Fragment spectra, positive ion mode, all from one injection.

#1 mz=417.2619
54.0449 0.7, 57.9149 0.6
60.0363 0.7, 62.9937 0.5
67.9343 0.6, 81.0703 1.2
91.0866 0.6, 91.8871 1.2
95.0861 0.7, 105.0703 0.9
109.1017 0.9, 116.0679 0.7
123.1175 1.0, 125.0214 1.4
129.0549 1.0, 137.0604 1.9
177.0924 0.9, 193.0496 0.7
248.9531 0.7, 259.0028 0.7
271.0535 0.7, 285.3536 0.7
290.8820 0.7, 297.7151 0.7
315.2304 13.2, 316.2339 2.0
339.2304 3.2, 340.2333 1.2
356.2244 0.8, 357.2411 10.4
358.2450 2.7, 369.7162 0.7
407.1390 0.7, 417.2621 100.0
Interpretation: Likely formula C23H38O5 ([M+Na]+, ion C23H38NaO5+). Observed at 5.6 min.
Peak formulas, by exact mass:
  81.0703 C6H9+
  95.0861 C7H11+
  105.0703 C8H9+
  109.1017 C8H13+
  123.1175 C9H15+
  125.0214 C4H6NaO3+
  129.0549 C6H9O3+
  137.0604 C8H9O2+
  177.0924 C11H13O2+
  193.0496 C10H9O4+
  315.2304 C19H32NaO2+
  339.2304 C21H32NaO2+ (C2H6O3 lost)
  357.2411 C21H34NaO3+ (C2H4O2 lost)
  417.2621 C23H38NaO5+ precursor

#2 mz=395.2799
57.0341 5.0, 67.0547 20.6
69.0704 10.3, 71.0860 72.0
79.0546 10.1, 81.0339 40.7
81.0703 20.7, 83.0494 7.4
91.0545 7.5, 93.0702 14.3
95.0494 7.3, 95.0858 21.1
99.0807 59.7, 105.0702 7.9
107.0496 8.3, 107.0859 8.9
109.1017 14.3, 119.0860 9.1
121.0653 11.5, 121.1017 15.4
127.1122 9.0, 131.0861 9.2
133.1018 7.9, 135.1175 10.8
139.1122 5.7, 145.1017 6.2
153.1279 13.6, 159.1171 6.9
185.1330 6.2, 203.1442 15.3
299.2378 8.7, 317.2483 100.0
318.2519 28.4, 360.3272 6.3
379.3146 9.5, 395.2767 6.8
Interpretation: Likely formula C23H38O5 ([M+H]+, ion C23H39O5+). Another ion of the same compound would help confirm this. Observed at 5.6 min.
Peak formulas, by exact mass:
  57.0341 C3H5O+
  67.0547 C5H7+
  69.0704 C5H9+
  71.0860 C5H11+
  79.0546 C6H7+
  81.0339 C5H5O+
  81.0703 C6H9+
  83.0494 C5H7O+
  91.0545 C7H7+
  93.0702 C7H9+
  95.0494 C6H7O+
  95.0858 C7H11+
  99.0807 C6H11O+
  105.0702 C8H9+
  107.0496 C7H7O+
  107.0859 C8H11+
  109.1017 C8H13+
  119.0860 C9H11+
  121.0653 C8H9O+
  121.1017 C9H13+
  127.1122 C8H15O+
  131.0861 C10H11+
  133.1018 C10H13+
  135.1175 C10H15+
  139.1122 C9H15O+
  145.1017 C11H13+
  153.1279 C10H17O+
  159.1171 C12H15+
  185.1330 C14H17+
  203.1442 C14H19O+
  299.2378 C21H31O+ (C2H8O4 lost)
  317.2483 C21H33O2+ (C2H6O3 lost)
  395.2767 C23H39O5+ precursor

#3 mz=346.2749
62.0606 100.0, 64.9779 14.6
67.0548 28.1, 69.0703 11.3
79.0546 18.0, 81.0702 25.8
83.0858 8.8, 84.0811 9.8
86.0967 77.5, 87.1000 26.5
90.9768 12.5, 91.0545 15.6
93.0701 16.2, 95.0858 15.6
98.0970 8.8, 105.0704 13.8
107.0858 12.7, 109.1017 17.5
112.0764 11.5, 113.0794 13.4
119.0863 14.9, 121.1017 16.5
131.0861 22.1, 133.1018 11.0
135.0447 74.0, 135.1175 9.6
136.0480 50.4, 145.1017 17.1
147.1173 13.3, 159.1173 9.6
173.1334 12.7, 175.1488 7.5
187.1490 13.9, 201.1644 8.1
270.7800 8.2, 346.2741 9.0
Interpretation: NAE 20:5, C22H35NO2, [M+H]+; N-acylethanolamine by its class-specific fragments. Double-bond position and branching are not determined. Observed at 5.6 min.
Peak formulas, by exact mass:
  62.0606 C2H8NO+
  67.0548 C5H7+
  69.0703 C5H9+
  79.0546 C6H7+
  81.0702 C6H9+
  83.0858 C6H11+
  84.0811 C5H10N+
  91.0545 C7H7+
  93.0701 C7H9+
  95.0858 C7H11+
  98.0970 C6H12N+
  105.0704 C8H9+
  107.0858 C8H11+
  109.1017 C8H13+
  112.0764 C6H10NO+
  119.0863 C9H11+
  121.1017 C9H13+
  131.0861 C10H11+
  133.1018 C10H13+
  135.0447 C8H7O2+
  135.1175 C10H15+
  145.1017 C11H13+
  147.1173 C11H15+
  159.1173 C12H15+
  173.1334 C13H17+
  175.1488 C13H19+
  187.1490 C14H19+
  201.1644 C15H21+
  346.2741 C22H36NO2+ precursor

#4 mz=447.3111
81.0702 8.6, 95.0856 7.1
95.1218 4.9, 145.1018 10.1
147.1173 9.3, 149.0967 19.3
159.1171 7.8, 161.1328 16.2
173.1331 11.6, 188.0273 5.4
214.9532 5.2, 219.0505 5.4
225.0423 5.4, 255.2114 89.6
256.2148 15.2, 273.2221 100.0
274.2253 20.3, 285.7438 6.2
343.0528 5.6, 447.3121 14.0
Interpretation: Likely formula C27H42O5 ([M+H]+, ion C27H43O5+). Observed at 5.6 min.
Candidates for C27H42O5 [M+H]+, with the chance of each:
  CC1COC2(OC3CC4C5CCC6CC(O)CCC6(C)C5CCC4(C)C3C2C)C(O)C1=O: 0.30
  CC1C2C(CC3C4CCC5CC(O)CCC5(C)C4CCC32C)OC12CCC(C(=O)O)CO2 (in silico): 0.04
  none of these: 0.66
Peak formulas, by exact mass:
  81.0702 C6H9+
  95.0856 C7H11+
  145.1018 C11H13+
  147.1173 C11H15+
  149.0967 C10H13O+
  159.1171 C12H15+
  161.1328 C12H17+
  173.1331 C13H17+
  255.2114 C19H27+
  273.2221 C19H29O+
  447.3121 C27H43O5+ precursor

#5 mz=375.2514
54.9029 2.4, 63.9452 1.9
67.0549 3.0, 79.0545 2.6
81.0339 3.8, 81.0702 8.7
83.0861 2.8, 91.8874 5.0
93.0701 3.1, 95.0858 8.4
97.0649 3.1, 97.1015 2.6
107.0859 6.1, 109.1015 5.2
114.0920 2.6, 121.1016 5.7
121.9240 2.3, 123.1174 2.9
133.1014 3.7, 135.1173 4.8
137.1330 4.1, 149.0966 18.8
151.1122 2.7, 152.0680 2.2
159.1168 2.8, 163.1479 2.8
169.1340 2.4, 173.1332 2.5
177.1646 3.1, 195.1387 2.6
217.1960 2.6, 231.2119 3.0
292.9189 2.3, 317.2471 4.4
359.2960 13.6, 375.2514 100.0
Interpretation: Composition C21H36NaO4+; not identified further. Another ion of the same compound would help confirm this. Observed at 5.7 min.
Peak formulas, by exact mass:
  67.0549 C5H7+
  79.0545 C6H7+
  81.0339 C5H5O+
  81.0702 C6H9+
  83.0861 C6H11+
  93.0701 C7H9+
  95.0858 C7H11+
  97.0649 C6H9O+
  97.1015 C7H13+
  107.0859 C8H11+
  109.1015 C8H13+
  121.1016 C9H13+
  123.1174 C9H15+
  133.1014 C10H13+
  135.1173 C10H15+
  137.1330 C10H17+
  149.0966 C10H13O+
  151.1122 C10H15O+
  159.1168 C12H15+
  163.1479 C12H19+
  173.1332 C13H17+
  177.1646 C13H21+
  195.1387 C12H19O2+
  217.1960 C16H25+
  231.2119 C17H27+
  317.2471 C19H34NaO2+ (C2H2O2 lost)
  375.2514 C21H36NaO4+ precursor

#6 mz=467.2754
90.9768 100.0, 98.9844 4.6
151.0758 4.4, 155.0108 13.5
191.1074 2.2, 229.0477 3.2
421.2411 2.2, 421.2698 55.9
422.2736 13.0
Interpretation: No confident match or formula. Observed at 5.7 min.

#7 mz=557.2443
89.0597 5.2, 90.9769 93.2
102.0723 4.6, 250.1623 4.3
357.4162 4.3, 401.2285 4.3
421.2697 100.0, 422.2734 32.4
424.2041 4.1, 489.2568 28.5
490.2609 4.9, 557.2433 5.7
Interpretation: Not annotated. Observed at 5.7 min.

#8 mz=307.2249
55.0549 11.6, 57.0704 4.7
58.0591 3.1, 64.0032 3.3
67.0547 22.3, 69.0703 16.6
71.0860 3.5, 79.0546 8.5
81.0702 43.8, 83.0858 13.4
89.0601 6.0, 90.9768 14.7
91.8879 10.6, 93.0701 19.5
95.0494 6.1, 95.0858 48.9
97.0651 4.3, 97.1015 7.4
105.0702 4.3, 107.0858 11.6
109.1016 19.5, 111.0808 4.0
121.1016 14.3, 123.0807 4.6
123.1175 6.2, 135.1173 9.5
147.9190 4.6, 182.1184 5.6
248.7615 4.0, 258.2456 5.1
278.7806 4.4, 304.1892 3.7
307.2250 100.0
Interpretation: Composition C17H32NaO3+; not identified further. Another ion of the same compound would help confirm this. Observed at 5.8 min.
Peak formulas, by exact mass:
  55.0549 C4H7+
  57.0704 C4H9+
  67.0547 C5H7+
  69.0703 C5H9+
  71.0860 C5H11+
  79.0546 C6H7+
  81.0702 C6H9+
  83.0858 C6H11+
  93.0701 C7H9+
  95.0494 C6H7O+
  95.0858 C7H11+
  97.0651 C6H9O+
  97.1015 C7H13+
  105.0702 C8H9+
  107.0858 C8H11+
  109.1016 C8H13+
  111.0808 C7H11O+
  121.1016 C9H13+
  123.0807 C8H11O+
  123.1175 C9H15+
  135.1173 C10H15+
  307.2250 C17H32NaO3+ precursor

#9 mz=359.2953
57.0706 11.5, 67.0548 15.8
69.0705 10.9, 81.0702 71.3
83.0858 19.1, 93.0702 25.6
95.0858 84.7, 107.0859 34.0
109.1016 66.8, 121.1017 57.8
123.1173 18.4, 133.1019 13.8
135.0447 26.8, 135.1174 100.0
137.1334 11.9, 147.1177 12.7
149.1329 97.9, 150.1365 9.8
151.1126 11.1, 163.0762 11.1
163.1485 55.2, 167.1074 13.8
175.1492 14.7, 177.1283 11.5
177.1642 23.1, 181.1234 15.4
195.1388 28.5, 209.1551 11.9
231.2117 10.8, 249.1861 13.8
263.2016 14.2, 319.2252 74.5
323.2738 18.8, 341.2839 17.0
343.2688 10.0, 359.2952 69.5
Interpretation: Putatively Lithocholic acid (C24H40O3, [M+H-H2O]+): CC(CCC(=O)O)C1CCC2C3CCC4CC(O)CCC4(C)C3CCC12C Regioisomers cannot be ruled out by MS2. Observed at 5.8 min.
Peak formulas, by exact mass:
  67.0548 C5H7+
  69.0705 C5H9+
  81.0702 C6H9+
  83.0858 C6H11+
  93.0702 C7H9+
  95.0858 C7H11+
  107.0859 C8H11+
  109.1016 C8H13+
  121.1017 C9H13+
  123.1173 C9H15+
  133.1019 C10H13+
  135.1174 C10H15+
  137.1334 C10H17+
  147.1177 C11H15+
  149.1329 C11H17+
  163.1485 C12H19+
  167.1074 C10H15O2+
  175.1492 C13H19+
  177.1283 C12H17O+
  177.1642 C13H21+
  181.1234 C11H17O2+
  195.1388 C12H19O2+
  209.1551 C13H21O2+
  231.2117 C17H27+
  249.1861 C16H25O2+
  263.2016 C17H27O2+ (C7H12 lost)
  323.2738 C24H35+ (2 H2O lost)
  341.2839 C24H37O+ (H2O lost)
  359.2952 C24H39O2+ precursor

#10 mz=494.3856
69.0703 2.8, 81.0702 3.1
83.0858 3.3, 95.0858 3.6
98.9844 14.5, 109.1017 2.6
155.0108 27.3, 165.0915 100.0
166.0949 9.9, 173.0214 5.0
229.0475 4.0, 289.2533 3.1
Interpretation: Likely formula C29H48O5 ([M+NH4]+, ion C29H52NO5+). Class: Prenol lipids. Observed at 5.9 min.
Candidates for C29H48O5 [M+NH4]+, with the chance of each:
  Cc1c(C)c2c(c(C)c1O)CCC(C)(CCCC(C)CCCC(C)(O)CCCC(C)C(=O)O)O2 (in silico): 0.15
  none of these: 0.85
Peak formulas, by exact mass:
  165.0915 C10H13O2+

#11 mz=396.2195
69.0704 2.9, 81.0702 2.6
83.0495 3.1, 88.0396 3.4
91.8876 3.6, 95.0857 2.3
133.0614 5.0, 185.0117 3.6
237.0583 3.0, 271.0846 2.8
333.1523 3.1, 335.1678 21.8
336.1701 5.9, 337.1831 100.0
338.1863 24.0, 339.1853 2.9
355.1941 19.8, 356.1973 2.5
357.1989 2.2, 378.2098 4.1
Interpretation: No confident match or formula. Observed at 5.9 min.

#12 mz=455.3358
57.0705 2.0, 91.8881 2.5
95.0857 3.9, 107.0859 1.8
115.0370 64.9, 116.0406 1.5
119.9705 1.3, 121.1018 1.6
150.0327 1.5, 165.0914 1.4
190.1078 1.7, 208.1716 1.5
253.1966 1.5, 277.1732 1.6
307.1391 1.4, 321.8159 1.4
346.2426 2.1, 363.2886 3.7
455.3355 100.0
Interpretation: Likely formula C24H48O6 ([M+Na]+, ion C24H48NaO6+). Observed at 5.9 min.
Peak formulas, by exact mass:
  95.0857 C7H11+
  115.0370 C3H8NaO3+
  363.2886 C21H40NaO3+ (C3H8O3 lost)
  455.3355 C24H48NaO6+ precursor

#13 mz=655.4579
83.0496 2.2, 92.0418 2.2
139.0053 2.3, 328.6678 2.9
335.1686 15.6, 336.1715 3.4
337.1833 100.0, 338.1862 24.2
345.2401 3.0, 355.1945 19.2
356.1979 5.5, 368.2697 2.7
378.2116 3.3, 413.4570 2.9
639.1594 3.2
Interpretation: Unassigned. Observed at 6.0 min.

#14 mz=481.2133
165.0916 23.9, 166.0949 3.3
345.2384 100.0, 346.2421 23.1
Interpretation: No confident match or formula. Observed at 6.0 min.

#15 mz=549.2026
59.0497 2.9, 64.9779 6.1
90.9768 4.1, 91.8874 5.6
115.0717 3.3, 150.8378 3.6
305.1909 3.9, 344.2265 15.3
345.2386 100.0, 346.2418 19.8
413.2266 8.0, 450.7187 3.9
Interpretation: Unassigned. Observed at 6.0 min.

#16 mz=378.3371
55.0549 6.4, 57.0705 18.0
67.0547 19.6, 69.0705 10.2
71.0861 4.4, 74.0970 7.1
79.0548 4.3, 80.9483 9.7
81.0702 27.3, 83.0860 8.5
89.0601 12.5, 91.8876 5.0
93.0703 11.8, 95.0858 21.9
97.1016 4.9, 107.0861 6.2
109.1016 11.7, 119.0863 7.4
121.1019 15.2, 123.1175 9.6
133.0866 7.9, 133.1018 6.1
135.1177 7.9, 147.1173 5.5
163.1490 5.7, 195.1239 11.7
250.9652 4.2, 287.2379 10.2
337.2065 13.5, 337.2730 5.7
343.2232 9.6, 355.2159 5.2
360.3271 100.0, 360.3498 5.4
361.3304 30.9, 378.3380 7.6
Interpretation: Composition C24H44NO2+; not identified further. Observed at 6.1 min.
Peak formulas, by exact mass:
  55.0549 C4H7+
  57.0705 C4H9+
  67.0547 C5H7+
  69.0705 C5H9+
  71.0861 C5H11+
  79.0548 C6H7+
  81.0702 C6H9+
  83.0860 C6H11+
  93.0703 C7H9+
  95.0858 C7H11+
  97.1016 C7H13+
  107.0861 C8H11+
  109.1016 C8H13+
  119.0863 C9H11+
  121.1019 C9H13+
  123.1175 C9H15+
  133.1018 C10H13+
  135.1177 C10H15+
  147.1173 C11H15+
  163.1490 C12H19+
  360.3271 C24H42NO+ (H2O lost)
  378.3380 C24H44NO2+ precursor

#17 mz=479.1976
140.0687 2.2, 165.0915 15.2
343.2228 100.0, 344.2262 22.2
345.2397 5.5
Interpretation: No confident match or formula. Observed at 6.1 min.

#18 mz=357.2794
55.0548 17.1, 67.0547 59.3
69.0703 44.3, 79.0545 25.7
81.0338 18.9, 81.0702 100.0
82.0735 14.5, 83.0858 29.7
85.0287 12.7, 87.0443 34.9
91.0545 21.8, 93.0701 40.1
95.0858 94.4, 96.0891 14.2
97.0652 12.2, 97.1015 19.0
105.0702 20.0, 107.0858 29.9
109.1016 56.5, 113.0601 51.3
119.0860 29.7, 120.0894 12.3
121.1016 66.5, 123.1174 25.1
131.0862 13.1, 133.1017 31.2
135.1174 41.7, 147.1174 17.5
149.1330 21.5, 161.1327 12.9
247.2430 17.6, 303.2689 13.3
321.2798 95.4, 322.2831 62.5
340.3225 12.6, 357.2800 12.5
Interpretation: Composition C24H37O2+; not identified further. Observed at 6.2 min.
Peak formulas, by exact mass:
  55.0548 C4H7+
  67.0547 C5H7+
  69.0703 C5H9+
  79.0545 C6H7+
  81.0338 C5H5O+
  81.0702 C6H9+
  83.0858 C6H11+
  85.0287 C4H5O2+
  87.0443 C4H7O2+
  91.0545 C7H7+
  93.0701 C7H9+
  95.0858 C7H11+
  97.0652 C6H9O+
  97.1015 C7H13+
  105.0702 C8H9+
  107.0858 C8H11+
  109.1016 C8H13+
  113.0601 C6H9O2+
  119.0860 C9H11+
  121.1016 C9H13+
  123.1174 C9H15+
  131.0862 C10H11+
  133.1017 C10H13+
  135.1174 C10H15+
  147.1174 C11H15+
  149.1330 C11H17+
  161.1327 C12H17+
  247.2430 C18H31+
  303.2689 C21H35O+ (C3H2O lost)
  357.2800 C24H37O2+ precursor

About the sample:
Sample origin: Homo sapiens
Instrument: Q Exactive
Study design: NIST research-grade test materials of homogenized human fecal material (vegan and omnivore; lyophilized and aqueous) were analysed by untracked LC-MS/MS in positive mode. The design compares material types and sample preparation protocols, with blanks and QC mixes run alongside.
Material form: aqueous
Method: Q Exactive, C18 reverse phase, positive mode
Extract: methanol-water (1:1)
Treatment: omnivore diet
Material: feces
Data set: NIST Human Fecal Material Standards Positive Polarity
